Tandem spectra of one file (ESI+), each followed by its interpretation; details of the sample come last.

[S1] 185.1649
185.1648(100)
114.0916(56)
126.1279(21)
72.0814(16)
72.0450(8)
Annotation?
The ion is C10H21N2O+. RT = 199 s.
Peak assignments: 185.1648: C10H21N2O+ precursor; 126.1279: C8H16N+ (C2H5NO lost); 114.0916: C6H12NO+ (C4H9N lost); 72.0814: C4H10N+; 72.0450: C3H6NO+

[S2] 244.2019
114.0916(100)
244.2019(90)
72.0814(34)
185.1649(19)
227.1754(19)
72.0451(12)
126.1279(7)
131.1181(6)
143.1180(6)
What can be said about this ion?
The ion is C12H26N3O2+. Likely class: Carboxylic acids and derivatives. RT = 199 s.
Peak assignments: 244.2019: C12H26N3O2+ precursor; 227.1754: C12H23N2O2+ (NH3 lost); 185.1649: C10H21N2O+ (C2H5NO lost); 143.1180: C7H15N2O+; 131.1181: C6H15N2O+; 126.1279: C8H16N+; 114.0916: C6H12NO+; 72.0814: C4H10N+; 72.0451: C3H6NO+

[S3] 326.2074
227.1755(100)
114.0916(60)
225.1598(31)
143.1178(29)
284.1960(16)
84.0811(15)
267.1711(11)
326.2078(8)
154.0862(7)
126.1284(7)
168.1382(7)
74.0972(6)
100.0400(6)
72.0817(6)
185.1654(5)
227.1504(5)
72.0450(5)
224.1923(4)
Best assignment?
Ion formula probably C16H28N3O4+. RT = 215 s.
Peak assignments: 326.2078: C16H28N3O4+ precursor; 267.1711: C14H23N2O3+ (C2H5NO lost); 227.1755: C12H23N2O2+ (C4H5NO2 lost); 225.1598: C12H21N2O2+; 185.1654: C10H21N2O+; 168.1382: C10H18NO+; 154.0862: C8H12NO2+; 143.1178: C7H15N2O+; 126.1284: C8H16N+; 114.0916: C6H12NO+; 100.0400: C4H6NO2+; 84.0811: C5H10N+; 74.0972: C4H12N+; 72.0817: C4H10N+; 72.0450: C3H6NO+

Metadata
Source: Nodularia sphaerocarpa PCC 7804
Acquired on: Q Exactive HF
Extract: solid phase extraction
Material: culture supernatant
Setting: shaking flask culture
Study: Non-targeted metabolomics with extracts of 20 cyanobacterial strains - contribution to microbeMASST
